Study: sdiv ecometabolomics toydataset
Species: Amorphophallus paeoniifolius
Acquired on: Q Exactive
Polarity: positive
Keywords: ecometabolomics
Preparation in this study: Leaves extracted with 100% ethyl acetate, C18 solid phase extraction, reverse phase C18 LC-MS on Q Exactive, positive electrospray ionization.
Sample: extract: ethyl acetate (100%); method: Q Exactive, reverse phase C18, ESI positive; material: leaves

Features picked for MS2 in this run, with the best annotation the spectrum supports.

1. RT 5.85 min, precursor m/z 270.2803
57.071 20 C4H9+
62.093 1
71.086 31 C5H11+
106.079 2
135.003 2
155.160 2
158.154 32 C9H20NO+
177.954 2
270.279 100 precursor
Call: Likely formula C17H35NO ([M+H]+, ion C17H36NO+). Confidence 0.97.
Candidates for C17H35NO [M+H]+, with the chance of each: N,N-bis(2-ethylhexyl)formamide, CCCCC(CC)CN(C=O)CC(CC)CCCC (28%); N,N-dioctylformamide, CCCCCCCCN(C=O)CCCCCCCC (6%); N-octylnonanamide, CCCCCCCCNC(=O)CCCCCCCC (4%); none of these (62%)

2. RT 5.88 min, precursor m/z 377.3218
57.071 1
69.071 17 C5H9+
81.071 5 C6H9+
83.086 4 C6H11+
93.071 4 C7H9+
95.086 2 C7H11+
107.086 6 C8H11+
121.102 2 C9H13+
135.117 4 C10H15+
142.078 1
149.133 5 C11H17+
157.102 48 C12H13+
159.118 31 C12H15+
171.117 5 C13H15+
195.123 2
197.134 2
251.180 2
377.322 100 precursor
Call: The ion is C28H41+. Confidence 0.99.
Candidates for C28H44O2 [M+H-2H2O]+, with the chance of each: CC1=C(C=CC2=CCCC3(C)C2CCC3C(C)C=CC(C)C(C)C)CC(O)CC1O (6%); CC(C)C(C)C=CC(C)C1CCC2C3=C(CCC21C)C1(C)CCC(O)CC1(O)C=C3 (in silico) (5%); none of these (89%)

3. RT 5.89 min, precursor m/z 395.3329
57.071 15 C4H9+
69.071 100 C5H9+
81.071 11 C6H9+
83.087 31 C6H11+
89.061 9
95.086 7 C7H11+
125.133 14 C9H17+
157.102 8 C12H13+
195.123 7
196.126 6
199.148 6 C15H19+
211.149 11 C16H19+
251.180 13 C19H23+
253.196 9 C19H25+
269.190 7 C19H25O+
311.238 8 C22H31O+ loss of C6H12
377.322 13 C28H41+ loss of H2O
395.332 50 precursor
Call: Likely formula C28H42O ([M+H]+, ion C28H43O+). Likely class: Steroids and steroid derivatives. Confidence 0.76.
Candidates, with the chance of each: CC(C)C(C)C=CC(C)C1CC=C2C3=C(CCC21C)C1(C)CCC(O)CC1=CC3 as [M+H]+ (18%); Cerevisterol, CC(C)C(C)C=CC(C)C1CCC2C3=CC(O)C4(O)CC(O)CCC4(C)C3CCC21C as [M+H-2H2O]+ (14%); none of these (68%)

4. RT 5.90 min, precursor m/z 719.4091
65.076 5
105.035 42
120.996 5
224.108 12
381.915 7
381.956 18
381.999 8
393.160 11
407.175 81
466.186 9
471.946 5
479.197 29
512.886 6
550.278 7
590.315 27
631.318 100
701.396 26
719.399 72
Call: Unknown.

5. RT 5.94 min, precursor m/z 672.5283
87.045 6 C4H7O2+
89.060 100 C4H9O2+
133.086 46 C6H13O3+
177.112 12 C8H17O4+
221.138 3
459.281 48 C20H43O11+
672.526 43 precursor
Call: Likely formula C34H70O11 ([M+NH4]+, ion C34H74NO11+). Likely class: Organooxygen compounds. Confidence 0.93.
Candidates for C34H70O11 [M+NH4]+, with the chance of each: CCCCCCCCCCCCCCOCCOCCOCCOCCOCCOCCOCCOCCOCCOCCO (28%); CCCCCCCCCCCCC(C)OCCOCCOCCOCCOCCOCCOCCOCCOCCOCCO (in silico) (5%); none of these (67%)

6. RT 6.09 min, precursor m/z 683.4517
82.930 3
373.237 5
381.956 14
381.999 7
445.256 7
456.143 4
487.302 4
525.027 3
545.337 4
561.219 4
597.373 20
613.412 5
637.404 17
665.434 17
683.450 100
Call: Not annotated.

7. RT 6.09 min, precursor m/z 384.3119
81.071 2
82.066 3
84.045 8 C4H6NO+
86.061 9 C4H8NO+
98.061 3
110.061 30 C6H8NO+
112.076 7 C6H10NO+
126.055 3
128.071 2
140.071 33 C7H10NO2+
263.238 3
366.301 100 C22H40NO3+ loss of H2O
384.311 30 precursor
Call: Tentative composition C22H42NO4+. Confidence 0.85.

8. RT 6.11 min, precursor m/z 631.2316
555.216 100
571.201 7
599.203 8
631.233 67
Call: No annotation.
